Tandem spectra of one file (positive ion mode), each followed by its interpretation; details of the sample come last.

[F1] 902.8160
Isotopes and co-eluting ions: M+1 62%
* 93.0698=1.9
* 95.0853=6.1 = C7H11+
* 97.1009=2.4
* 107.0853=1.7
* 109.1009=4.5 = C8H13+
* 121.1009=3.8
* 123.1166=1.5
* 135.1166=3.4
* 149.1323=2.6
* 163.1479=1.5
* 247.2422=1.5
* 252.7281=1.0
* 263.2381=2.0
* 265.2522=4.9 = C18H33O+
* 339.2891=1.7
* 474.0039=1.0
* 601.5190=23.3 = C39H69O4+
* 603.4760=1.6
* 603.5351=100.0 = C39H71O4+
* 605.5506=19.9 = C39H73O4+
* 629.5528=1.7
What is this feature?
[M+NH4]+ of TG 54:3, C57H104O6 (rule-based lipid annotation). Sum composition; the individual chains are not resolved. Elutes at 780 s. Collision energy 35.

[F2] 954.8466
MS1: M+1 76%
* 95.0493=7.2 = C6H7O+
* 95.0853=21.8 = C7H11+
* 97.1308=6.1
* 109.1010=15.0 = C8H13+
* 125.1569=8.7
* 133.0858=21.0
* 135.1168=17.5 = C10H15+
* 174.2261=9.1
* 184.9182=10.4
* 191.9095=10.6
* 213.1914=11.2
* 216.9228=21.4
* 222.9039=11.9
* 243.0033=9.9
* 336.7571=12.3
* 360.2533=10.3 = C22H34NO3+
* 469.5616=12.3
* 577.5185=16.4 = C37H69O4+
* 603.5349=28.5 = C39H71O4+
* 607.2125=13.0
* 627.5355=31.7 = C41H71O4+
* 631.5653=21.2 = C41H75O4+
* 655.5670=100.0 = C43H75O4+
* 657.5819=30.5 = C43H77O4+
What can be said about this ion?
Lipid: TG 58:5 (C61H108O6, [M+NH4]+). Elutes at 780 s. Collision energy 35.

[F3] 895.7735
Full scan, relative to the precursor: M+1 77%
* 95.0853=0.8 = C7H11+
* 230.0245=0.6
* 299.1342=0.6
* 364.4341=0.7
* 370.1124=0.6
* 403.8606=0.8
* 419.9685=0.7
* 478.0938=0.7
* 591.5345=3.2
* 603.5351=2.0 = C39H71O4+
* 613.5164=3.6
* 625.5169=2.5 = C39H70NaO4+
* 657.5272=0.8
* 786.9821=0.7
* 895.7724=100.0 = precursor
Best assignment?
C56H104NaO6+; most likely C56H104O6 as [M+Na]+. No structure assigned. Elutes at 781 s. Collision energy 35.

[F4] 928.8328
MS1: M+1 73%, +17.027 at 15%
* 95.0853=11.8 = C7H11+
* 97.1010=4.1 = C7H13+
* 107.0854=4.0 = C8H11+
* 109.1010=6.9 = C8H13+
* 121.1009=7.2
* 123.1166=4.1 = C9H15+
* 133.1007=1.5
* 135.1165=4.9 = C10H15+
* 149.1324=3.4
* 158.8971=1.7
* 175.1480=2.2
* 186.1930=1.7
* 225.8008=1.6
* 245.2260=2.2
* 257.7343=2.1
* 263.2364=3.2
* 265.2526=3.7
* 275.2743=1.9
* 289.2526=3.9
* 293.2830=2.3
* 339.2893=6.4 = C21H39O3+
* 401.3542=1.9
* 402.6837=2.2
* 414.9178=2.1
* 497.0975=1.9
* 577.5167=3.9
* 599.5034=9.9 = C39H67O4+
* 601.5192=44.0 = C39H69O4+
* 603.5348=32.2 = C39H71O4+
* 605.5505=17.0 = C39H73O4+
* 625.8262=1.9
* 627.5347=17.2 = C41H71O4+
* 629.5505=100.0 = C41H73O4+
* 631.5661=53.2 = C41H75O4+
* 655.5660=3.6
* 911.8033=5.1 = C59H107O6+
Which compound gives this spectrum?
Level 3: TG 56:4 | C59H106O6 | [M+NH4]+. Sum composition; the individual chains are not resolved. Elutes at 781 s. Collision energy 35.

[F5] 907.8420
* 95.0853=29.8 = C7H11+
* 97.1010=15.6 = C7H13+
* 100.8617=26.3
* 100.8661=43.2
* 109.1009=14.9 = C8H13+
* 135.1168=14.3 = C10H15+
* 265.2526=18.5 = C18H33O+
* 601.5197=17.9
* 603.5350=80.2
* 605.5499=26.3 = C39H73O4+
* 623.5007=36.5
* 625.5168=100.0 = C36H69N2O6+
* 627.5335=14.9
Annotation?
Composition C56H111N2O6+; not identified further. This ion alone may not settle the call. Elutes at 781 s. Collision energy 35.

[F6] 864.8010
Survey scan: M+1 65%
* 93.0697=1.4
* 95.0852=14.4 = C7H11+
* 97.1008=5.8 = C7H13+
* 107.0852=1.2
* 109.1008=7.8 = C8H13+
* 111.1165=2.6
* 121.1008=3.5
* 123.1165=3.9
* 133.0857=1.5
* 135.1164=3.1
* 137.1322=2.0
* 149.1324=1.5
* 151.1480=1.6
* 165.1635=1.3
* 239.2367=3.4
* 247.2417=1.9
* 265.2523=5.7 = C18H33O+
* 313.2744=1.8
* 339.2892=1.2
* 537.4881=1.3
* 549.4887=1.6
* 563.5038=10.1 = C36H67O4+
* 565.5190=100.0 = C36H69O4+
* 577.5192=76.3 = C37H69O4+
* 591.5350=88.8 = C38H71O4+
* 593.5499=1.7
* 605.5507=6.0 = C39H73O4+
Identity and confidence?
Lipid: TG 51:1 (C54H102O6, [M+NH4]+). Elutes at 782 s. Collision energy 35.

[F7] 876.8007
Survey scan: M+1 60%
* 93.0701=1.5
* 95.0854=9.2 = C7H11+
* 97.1010=3.3
* 107.0855=1.3
* 109.1010=5.1 = C8H13+
* 111.1168=1.8
* 121.1010=4.8
* 123.1167=2.2
* 133.0860=1.7
* 135.1168=3.7
* 137.1324=1.1
* 149.1326=1.9
* 247.2419=1.9
* 265.2529=5.4 = C18H33O+
* 313.2738=2.1
* 339.2899=2.1
* 575.5035=14.9 = C37H67O4+
* 577.5193=100.0 = C37H69O4+
* 579.5347=11.0 = C37H71O4+
* 603.4755=1.4
* 603.5354=62.2 = C39H71O4+
* 605.5500=5.3 = C39H73O4+
What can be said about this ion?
[M+NH4]+ of TG 52:2, C55H102O6 (rule-based lipid annotation). Elutes at 782 s. Collision energy 35.

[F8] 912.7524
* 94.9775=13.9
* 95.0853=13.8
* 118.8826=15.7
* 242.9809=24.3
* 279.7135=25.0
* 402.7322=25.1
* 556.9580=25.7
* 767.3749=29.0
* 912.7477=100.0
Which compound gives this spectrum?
No annotation. Elutes at 783 s. Collision energy 35.

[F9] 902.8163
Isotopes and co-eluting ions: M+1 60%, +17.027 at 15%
* 93.0697=1.6
* 95.0853=6.5 = C7H11+
* 97.1009=3.0
* 107.0854=1.4
* 109.1009=3.1
* 111.1167=1.1
* 121.1009=3.4
* 123.1166=1.5
* 135.1166=3.9
* 149.1324=1.3
* 163.1478=1.2
* 247.2417=2.0
* 265.2523=4.6 = C18H33O+
* 339.2896=4.8 = C21H39O3+
* 577.5193=2.4
* 601.5194=17.9 = C39H69O4+
* 603.5349=100.0 = C39H71O4+
* 605.5504=14.7 = C39H73O4+
* 629.5504=1.7
Annotation?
Level 3: TG 54:3 | C57H104O6 | [M+NH4]+. Sum composition; the individual chains are not resolved. Elutes at 784 s. Collision energy 35.

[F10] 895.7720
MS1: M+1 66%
* 95.0853=0.7 = C7H11+
* 109.1011=0.8 = C8H13+
* 265.2523=0.7 = C18H33O+
* 591.5360=3.0 = C38H71O4+
* 603.5353=1.7 = C39H71O4+
* 613.5163=3.9
* 625.5164=2.1 = C39H70NaO4+
* 895.7719=100.0 = precursor
Which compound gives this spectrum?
C56H104NaO6+; most likely C56H104O6 as [M+Na]+. No structure assigned. Likely class: Glycerolipids. Elutes at 784 s. Collision energy 35.

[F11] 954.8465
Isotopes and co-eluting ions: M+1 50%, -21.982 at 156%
* 95.0853=20.1 = C7H11+
* 106.0153=9.7
* 107.0854=9.5 = C8H11+
* 109.1015=9.9 = C8H13+
* 112.9351=8.4
* 133.0860=28.9
* 135.1165=13.3 = C10H15+
* 180.8411=13.3
* 200.0502=12.7
* 216.9224=24.9
* 226.9519=20.2
* 297.2568=15.8 = C22H33+
* 300.9845=14.0
* 312.2621=16.6
* 315.2675=20.9 = C22H35O+
* 430.7755=15.5
* 450.4691=16.1
* 538.3397=14.8
* 577.5184=20.2 = C37H69O4+
* 603.5356=42.3 = C39H71O4+
* 605.5496=27.4 = C39H73O4+
* 627.5369=15.6 = C41H71O4+
* 631.5621=17.4 = C41H75O4+
* 655.5660=100.0 = C43H75O4+
* 937.8188=16.9 = C61H109O6+
Best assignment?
C61H112NO6+; most likely C61H108O6 as [M+NH4]+. No structure assigned. Elutes at 784 s. Collision energy 35.

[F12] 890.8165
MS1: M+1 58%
* 93.0696=2.1
* 95.0853=6.4 = C7H11+
* 97.1009=3.0
* 107.0854=1.4
* 109.1010=4.3 = C8H13+
* 111.1167=1.3
* 121.1009=3.8
* 123.1167=1.2
* 135.1166=3.1
* 149.1324=1.9
* 247.2417=2.4
* 265.2528=3.6
* 327.2889=1.4
* 339.2895=1.2
* 563.5023=2.3
* 575.5064=1.1
* 577.5193=9.7 = C37H69O4+
* 589.5192=6.9 = C38H69O4+
* 591.5348=100.0 = C38H71O4+
* 593.5500=1.5
* 603.5350=42.6 = C39H71O4+
* 605.5498=4.7 = C39H73O4+
* 617.5502=11.2 = C40H73O4+
* 631.5667=1.9
Annotation?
Level 3: TG 53:2 | C56H104O6 | [M+NH4]+. Elutes at 785 s. Collision energy 35.

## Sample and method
Organism: Homo sapiens
MS platform: Obitrap ID-X Tribrid
Study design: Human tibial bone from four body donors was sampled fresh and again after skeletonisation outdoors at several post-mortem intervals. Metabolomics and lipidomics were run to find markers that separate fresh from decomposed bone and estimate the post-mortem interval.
Material: tibial bone
Method: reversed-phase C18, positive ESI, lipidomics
Decomposition stage: Fresh
Time: 2-10 days (fresh, pre-placement)
Clinical group: deceased body donor
Title: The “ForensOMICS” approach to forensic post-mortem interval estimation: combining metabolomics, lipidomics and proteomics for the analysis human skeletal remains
